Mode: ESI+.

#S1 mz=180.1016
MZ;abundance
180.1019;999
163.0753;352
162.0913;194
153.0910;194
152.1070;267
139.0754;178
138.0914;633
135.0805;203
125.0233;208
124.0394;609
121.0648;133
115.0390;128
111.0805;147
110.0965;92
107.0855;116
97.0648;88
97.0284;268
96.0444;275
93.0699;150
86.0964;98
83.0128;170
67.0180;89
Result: Ion formula probably C10H14NO2+. Estimated probability 0.87. Elutes at 3.9 min.
Peak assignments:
- 67.0180 = C4H3O+
- 83.0128 = C4H3O2+
- 93.0699 = C7H9+
- 96.0444 = C5H6NO+
- 97.0284 = C5H5O2+
- 97.0648 = C6H9O+
- 107.0855 = C8H11+
- 110.0965 = C7H12N+
- 111.0805 = C7H11O+
- 121.0648 = C8H9O+
- 124.0394 = C6H6NO2+
- 135.0805 = C9H11O+
- 138.0914 = C8H12NO+
- 139.0754 = C8H11O2+
- 152.1070 = C9H14NO+
- 153.0910 = C9H13O2+
- 162.0913 = C10H12NO+
- 163.0753 = C10H11O2+
- 180.1019 = C10H14NO2+ (precursor)

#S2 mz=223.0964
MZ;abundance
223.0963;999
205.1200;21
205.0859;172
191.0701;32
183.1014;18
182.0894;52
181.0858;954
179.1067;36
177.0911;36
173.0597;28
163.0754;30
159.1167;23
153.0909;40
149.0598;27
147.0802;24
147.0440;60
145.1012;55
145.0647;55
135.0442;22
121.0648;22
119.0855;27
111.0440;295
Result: The ion is C12H15O4+. Estimated probability 1.00. Elutes at 4.0 min.
Peak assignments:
- 111.0440 = C6H7O2+
- 145.0647 = C10H9O+
- 145.1012 = C11H13+
- 147.0440 = C9H7O2+
- 153.0909 = C9H13O2+
- 181.0858 = C10H13O3+
- 205.0859 = C12H13O3+
- 223.0963 = C12H15O4+ (precursor)

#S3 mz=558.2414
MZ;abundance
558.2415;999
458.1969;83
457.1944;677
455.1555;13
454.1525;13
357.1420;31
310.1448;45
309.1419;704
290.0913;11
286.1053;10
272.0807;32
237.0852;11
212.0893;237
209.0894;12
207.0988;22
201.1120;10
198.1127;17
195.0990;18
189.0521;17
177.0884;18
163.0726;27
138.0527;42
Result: No confident match or formula. Elutes at 4.0 min.

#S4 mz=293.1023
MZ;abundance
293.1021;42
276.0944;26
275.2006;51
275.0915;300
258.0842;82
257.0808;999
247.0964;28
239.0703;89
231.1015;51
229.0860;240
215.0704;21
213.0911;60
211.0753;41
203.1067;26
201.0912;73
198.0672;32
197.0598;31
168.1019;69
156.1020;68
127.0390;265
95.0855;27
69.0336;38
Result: Tentative: Altenuene (C15H16O6, [M+H]+), COc1cc(O)c2c(c1)C1=CC(O)C(O)CC1(C)OC2=O, or a close isomer. Elutes at 4.2 min.
Peak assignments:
- 69.0336 = C4H5O+
- 197.0598 = C13H9O2+
- 201.0912 = C13H13O2+
- 203.1067 = C13H15O2+
- 211.0753 = C14H11O2+
- 213.0911 = C14H13O2+
- 215.0704 = C13H11O3+
- 229.0860 = C14H13O3+
- 231.1015 = C14H15O3+
- 239.0703 = C15H11O3+
- 257.0808 = C15H13O4+
- 275.0915 = C15H15O5+
- 293.1021 = C15H17O6+ (precursor)

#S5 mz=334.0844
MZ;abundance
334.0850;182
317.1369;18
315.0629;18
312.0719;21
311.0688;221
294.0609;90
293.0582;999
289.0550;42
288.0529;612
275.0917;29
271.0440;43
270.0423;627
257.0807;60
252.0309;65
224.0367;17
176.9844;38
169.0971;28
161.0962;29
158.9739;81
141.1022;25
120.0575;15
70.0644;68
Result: Not annotated. Elutes at 3.9 min.

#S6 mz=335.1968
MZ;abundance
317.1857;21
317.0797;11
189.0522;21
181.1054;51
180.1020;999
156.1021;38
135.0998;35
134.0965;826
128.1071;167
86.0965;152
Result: C18H27N2O4+; most likely C18H26N2O4 as [M+H]+. No structure assigned. Estimated probability 1.00. Elutes at 4.4 min.
Candidates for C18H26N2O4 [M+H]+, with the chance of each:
- 24% Simplicilliumtide H, CCC(C)C(NC(C)=O)C(=O)N(C)C(Cc1ccccc1)C(=O)O
- 6% CC(=O)NC(CC(C)C)C(=O)N(C)C(Cc1ccccc1)C(=O)O (in silico)
- 70% not listed
Peak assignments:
- 86.0965 = C5H12N+
- 128.1071 = C7H14NO+
- 134.0965 = C9H12N+
- 180.1020 = C10H14NO2+

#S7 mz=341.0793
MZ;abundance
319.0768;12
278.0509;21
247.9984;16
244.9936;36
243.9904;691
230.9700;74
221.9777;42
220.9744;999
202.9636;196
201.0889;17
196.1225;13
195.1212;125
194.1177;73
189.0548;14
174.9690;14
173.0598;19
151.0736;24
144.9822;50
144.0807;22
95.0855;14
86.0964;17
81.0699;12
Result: No annotation. Elutes at 4.0 min.

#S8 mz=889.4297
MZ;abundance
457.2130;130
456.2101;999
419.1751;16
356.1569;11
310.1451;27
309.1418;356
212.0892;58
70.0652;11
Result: Unassigned. Elutes at 4.0 min.

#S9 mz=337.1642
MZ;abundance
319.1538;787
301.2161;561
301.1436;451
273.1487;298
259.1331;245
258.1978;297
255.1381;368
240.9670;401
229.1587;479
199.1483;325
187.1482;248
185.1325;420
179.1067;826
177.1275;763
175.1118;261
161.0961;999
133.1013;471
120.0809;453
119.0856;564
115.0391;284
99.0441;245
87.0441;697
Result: Best formula C18H24O6 as [M+H]+; not identified further. Elutes at 4.3 min.
Peak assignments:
- 87.0441 = C4H7O2+
- 99.0441 = C5H7O2+
- 115.0391 = C5H7O3+
- 119.0856 = C9H11+
- 133.1013 = C10H13+
- 161.0961 = C11H13O+
- 175.1118 = C12H15O+
- 177.1275 = C12H17O+
- 179.1067 = C11H15O2+
- 185.1325 = C14H17+
- 187.1482 = C14H19+
- 199.1483 = C15H19+
- 229.1587 = C16H21O+
- 255.1381 = C17H19O2+
- 259.1331 = C16H19O3+
- 273.1487 = C17H21O3+
- 301.1436 = C18H21O4+
- 319.1538 = C18H23O5+

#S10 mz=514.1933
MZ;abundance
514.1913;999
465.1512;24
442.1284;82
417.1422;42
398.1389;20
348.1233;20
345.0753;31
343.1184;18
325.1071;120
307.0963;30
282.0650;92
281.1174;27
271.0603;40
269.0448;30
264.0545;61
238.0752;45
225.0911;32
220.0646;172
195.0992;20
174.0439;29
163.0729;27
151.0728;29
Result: No confident match or formula. Elutes at 4.3 min.

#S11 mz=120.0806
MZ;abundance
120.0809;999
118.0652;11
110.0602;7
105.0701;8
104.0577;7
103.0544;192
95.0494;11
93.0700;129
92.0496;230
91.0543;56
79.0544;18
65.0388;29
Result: The ion is C8H10N+. Estimated probability 1.00. Elutes at 4.4 min.
Peak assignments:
- 65.0388 = C5H5+
- 79.0544 = C6H7+
- 91.0543 = C7H7+
- 92.0496 = C6H6N+
- 93.0700 = C7H9+
- 103.0544 = C8H7+
- 120.0809 = C8H10N+ (precursor)

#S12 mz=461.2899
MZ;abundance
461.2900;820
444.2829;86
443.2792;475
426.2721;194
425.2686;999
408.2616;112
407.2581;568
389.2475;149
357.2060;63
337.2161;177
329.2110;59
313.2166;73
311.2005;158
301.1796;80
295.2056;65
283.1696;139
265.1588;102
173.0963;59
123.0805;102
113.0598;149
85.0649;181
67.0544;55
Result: The ion is C27H41O6+. Class: Steroids and steroid derivatives. Estimated probability 0.98. Elutes at 4.3 min.
Peak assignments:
- 67.0544 = C5H7+
- 85.0649 = C5H9O+
- 113.0598 = C6H9O2+
- 123.0805 = C8H11O+
- 173.0963 = C12H13O+
- 283.1696 = C19H23O2+
- 295.2056 = C21H27O+
- 301.1796 = C19H25O3+
- 311.2005 = C21H27O2+
- 313.2166 = C21H29O2+
- 329.2110 = C21H29O3+
- 357.2060 = C22H29O4+
- 389.2475 = C27H33O2+
- 407.2581 = C27H35O3+
- 425.2686 = C27H37O4+
- 443.2792 = C27H39O5+
- 461.2900 = C27H41O6+ (precursor)

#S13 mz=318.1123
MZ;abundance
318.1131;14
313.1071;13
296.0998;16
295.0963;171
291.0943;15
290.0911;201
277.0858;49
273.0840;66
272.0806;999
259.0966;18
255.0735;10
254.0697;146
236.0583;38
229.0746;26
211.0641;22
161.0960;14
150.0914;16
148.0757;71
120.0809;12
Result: Unknown. Elutes at 3.9 min.

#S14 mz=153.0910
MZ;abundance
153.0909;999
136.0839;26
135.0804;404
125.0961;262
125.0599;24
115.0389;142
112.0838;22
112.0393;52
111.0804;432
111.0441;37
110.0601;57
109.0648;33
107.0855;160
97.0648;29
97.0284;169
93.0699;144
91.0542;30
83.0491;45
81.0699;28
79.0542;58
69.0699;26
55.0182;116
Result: The ion is C9H13O2+. Estimated probability 1.00. Elutes at 4.1 min.
Peak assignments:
- 55.0182 = C3H3O+
- 69.0699 = C5H9+
- 79.0542 = C6H7+
- 81.0699 = C6H9+
- 83.0491 = C5H7O+
- 91.0542 = C7H7+
- 93.0699 = C7H9+
- 97.0284 = C5H5O2+
- 97.0648 = C6H9O+
- 107.0855 = C8H11+
- 109.0648 = C7H9O+
- 111.0441 = C6H7O2+
- 111.0804 = C7H11O+
- 125.0599 = C7H9O2+
- 125.0961 = C8H13O+
- 135.0804 = C9H11O+
- 153.0909 = C9H13O2+ (precursor)

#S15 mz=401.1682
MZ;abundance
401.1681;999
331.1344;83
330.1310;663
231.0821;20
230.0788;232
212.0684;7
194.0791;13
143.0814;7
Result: C19H26N2NaO6+; most likely C19H26N2O6 as [M+Na]+. No structure assigned. Class: Peptidomimetics. Estimated probability 0.97. Elutes at 4.3 min.
Candidates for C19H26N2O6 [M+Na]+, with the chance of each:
- 12% CC(=O)NC(Cc1ccccc1)C(=O)OC(C(=O)NC(C)C(=O)O)C(C)C (in silico)
- 88% not listed
Peak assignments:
- 230.0788 = C11H13NNaO3+
- 330.1310 = C16H21NNaO5+
- 401.1681 = C19H26N2NaO6+ (precursor)

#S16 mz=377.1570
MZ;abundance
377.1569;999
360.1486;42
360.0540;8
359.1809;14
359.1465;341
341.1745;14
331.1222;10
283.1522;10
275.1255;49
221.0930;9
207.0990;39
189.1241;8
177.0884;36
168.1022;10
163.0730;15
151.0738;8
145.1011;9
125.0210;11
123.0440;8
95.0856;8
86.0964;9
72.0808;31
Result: C18H26NaO7+; most likely C18H26O7 as [M+Na]+. No structure assigned. Estimated probability 0.95. Elutes at 3.9 min.
Peak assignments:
- 163.0730 = C8H12NaO2+
- 177.0884 = C9H14NaO2+
- 207.0990 = C10H16NaO3+
- 275.1255 = C14H20NaO4+
- 359.1465 = C18H24NaO6+
- 377.1569 = C18H26NaO7+ (precursor)

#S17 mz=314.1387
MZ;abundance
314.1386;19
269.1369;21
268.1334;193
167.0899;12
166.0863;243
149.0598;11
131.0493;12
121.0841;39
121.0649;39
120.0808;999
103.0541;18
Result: C18H20NO4+; most likely C18H19NO4 as [M+H]+. No structure assigned. Class: Carboxylic acids and derivatives. Estimated probability 0.97. Elutes at 4.4 min.
Candidates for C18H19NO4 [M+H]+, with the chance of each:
- 14% O=C(NC(Cc1ccccc1)C(=O)O)C(O)Cc1ccccc1 (in silico)
- 5% O=C(O)C(Cc1ccccc1)NC1OC(=O)C2C3C=CC(C3)C12
- 81% not listed
Peak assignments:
- 120.0808 = C8H10N+
- 166.0863 = C9H12NO2+
- 268.1334 = C17H18NO2+
- 314.1386 = C18H20NO4+ (precursor)

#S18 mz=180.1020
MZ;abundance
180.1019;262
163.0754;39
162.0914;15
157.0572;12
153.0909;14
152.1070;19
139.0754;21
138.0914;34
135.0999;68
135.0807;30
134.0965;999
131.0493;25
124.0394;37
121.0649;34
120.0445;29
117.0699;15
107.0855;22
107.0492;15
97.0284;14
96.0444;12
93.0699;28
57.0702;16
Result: The ion is C10H14NO2+. Possibly formed in the source. Estimated probability 1.00. Elutes at 4.4 min.
Peak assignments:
- 134.0965 = C9H12N+
- 180.1019 = C10H14NO2+ (precursor)

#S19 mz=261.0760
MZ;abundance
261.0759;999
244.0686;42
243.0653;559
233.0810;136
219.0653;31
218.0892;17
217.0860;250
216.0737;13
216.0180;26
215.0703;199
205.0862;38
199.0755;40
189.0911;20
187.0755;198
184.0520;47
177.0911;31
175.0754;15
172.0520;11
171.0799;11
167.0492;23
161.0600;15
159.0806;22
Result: The ion is C14H13O5+. Estimated probability 1.00. Elutes at 4.2 min.
Peak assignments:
- 167.0492 = C12H7O+
- 177.0911 = C11H13O2+
- 187.0755 = C12H11O2+
- 199.0755 = C13H11O2+
- 205.0862 = C12H13O3+
- 215.0703 = C13H11O3+
- 217.0860 = C13H13O3+
- 219.0653 = C12H11O4+
- 233.0810 = C13H13O4+
- 243.0653 = C14H11O4+
- 261.0759 = C14H13O5+ (precursor)

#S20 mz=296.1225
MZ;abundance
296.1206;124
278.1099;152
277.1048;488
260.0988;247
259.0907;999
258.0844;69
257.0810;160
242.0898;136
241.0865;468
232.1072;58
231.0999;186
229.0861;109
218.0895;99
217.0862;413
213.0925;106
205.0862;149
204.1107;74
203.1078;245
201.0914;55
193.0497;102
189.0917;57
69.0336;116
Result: No confident match or formula. Elutes at 3.9 min.

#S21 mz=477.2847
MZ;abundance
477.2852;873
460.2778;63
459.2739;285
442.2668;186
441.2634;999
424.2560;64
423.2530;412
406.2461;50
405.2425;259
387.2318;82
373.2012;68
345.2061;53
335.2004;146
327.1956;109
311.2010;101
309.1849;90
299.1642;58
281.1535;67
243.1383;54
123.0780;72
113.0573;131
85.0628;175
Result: The ion is C27H41O7+. Estimated probability 1.00. Elutes at 4.2 min.
Peak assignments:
- 243.1383 = C16H19O2+
- 299.1642 = C19H23O3+
- 311.2010 = C21H27O2+
- 327.1956 = C21H27O3+
- 345.2061 = C21H29O4+
- 373.2012 = C22H29O5+
- 387.2318 = C27H31O2+
- 405.2425 = C27H33O3+
- 423.2530 = C27H35O4+
- 441.2634 = C27H37O5+
- 459.2739 = C27H39O6+
- 477.2852 = C27H41O7+ (precursor)

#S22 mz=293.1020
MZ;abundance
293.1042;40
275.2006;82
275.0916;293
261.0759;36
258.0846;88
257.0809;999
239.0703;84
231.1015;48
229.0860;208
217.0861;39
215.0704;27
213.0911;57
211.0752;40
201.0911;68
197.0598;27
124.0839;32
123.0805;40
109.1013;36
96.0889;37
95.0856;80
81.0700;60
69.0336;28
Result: Tentative: Altenuene (C15H16O6, [M+H]+), COc1cc(O)c2c(c1)C1=CC(O)C(O)CC1(C)OC2=O, or a close isomer. Elutes at 4.4 min.
Peak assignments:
- 197.0598 = C13H9O2+
- 201.0911 = C13H13O2+
- 211.0752 = C14H11O2+
- 213.0911 = C14H13O2+
- 215.0704 = C13H11O3+
- 229.0860 = C14H13O3+
- 231.1015 = C14H15O3+
- 239.0703 = C15H11O3+
- 257.0809 = C15H13O4+
- 275.0916 = C15H15O5+
- 293.1042 = C15H17O6+ (precursor)

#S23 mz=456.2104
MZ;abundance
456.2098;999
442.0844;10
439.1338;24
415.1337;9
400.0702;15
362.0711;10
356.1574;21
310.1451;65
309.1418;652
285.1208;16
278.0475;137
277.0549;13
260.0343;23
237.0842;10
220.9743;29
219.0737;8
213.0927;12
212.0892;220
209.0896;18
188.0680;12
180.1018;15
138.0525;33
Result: Not annotated. Elutes at 4.0 min.

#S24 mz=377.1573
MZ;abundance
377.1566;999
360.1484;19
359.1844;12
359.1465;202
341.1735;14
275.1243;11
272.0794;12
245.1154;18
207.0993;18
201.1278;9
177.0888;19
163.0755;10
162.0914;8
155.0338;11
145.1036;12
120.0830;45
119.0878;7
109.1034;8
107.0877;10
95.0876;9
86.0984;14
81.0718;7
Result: C18H26NaO7+; most likely C18H26O7 as [M+Na]+. No structure assigned. Estimated probability 0.95. Elutes at 4.1 min.
Peak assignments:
- 155.0338 = C7H7O4+
- 163.0755 = C10H11O2+
- 177.0888 = C9H14NaO2+
- 201.1278 = C14H17O+
- 207.0993 = C10H16NaO3+
- 245.1154 = C13H18NaO3+
- 359.1465 = C18H24NaO6+
- 377.1566 = C18H26NaO7+ (precursor)

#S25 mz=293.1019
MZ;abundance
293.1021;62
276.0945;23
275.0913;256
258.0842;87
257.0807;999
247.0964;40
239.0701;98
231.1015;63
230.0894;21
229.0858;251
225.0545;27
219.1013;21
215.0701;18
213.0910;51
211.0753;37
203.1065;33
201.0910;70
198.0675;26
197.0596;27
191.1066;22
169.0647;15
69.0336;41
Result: Altenuene, C15H16O6, [M+H]+, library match (level 2). SMILES COc1cc(O)c2c(c1)C1=CC(O)C(O)CC1(C)OC2=O. Elutes at 4.0 min.
Peak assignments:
- 169.0647 = C12H9O+
- 191.1066 = C12H15O2+
- 197.0596 = C13H9O2+
- 201.0910 = C13H13O2+
- 203.1065 = C13H15O2+
- 211.0753 = C14H11O2+
- 213.0910 = C14H13O2+
- 215.0701 = C13H11O3+
- 219.1013 = C13H15O3+
- 225.0545 = C14H9O3+
- 229.0858 = C14H13O3+
- 231.1015 = C14H15O3+
- 239.0701 = C15H11O3+
- 247.0964 = C14H15O4+
- 257.0807 = C15H13O4+
- 275.0913 = C15H15O5+
- 293.1021 = C15H17O6+ (precursor)

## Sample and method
Species: Alternaria
MS platform: Q Exactive
Run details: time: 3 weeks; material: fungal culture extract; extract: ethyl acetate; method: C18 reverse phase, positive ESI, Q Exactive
Project: Chemical and Genetic Fungal Diversity
MassIVE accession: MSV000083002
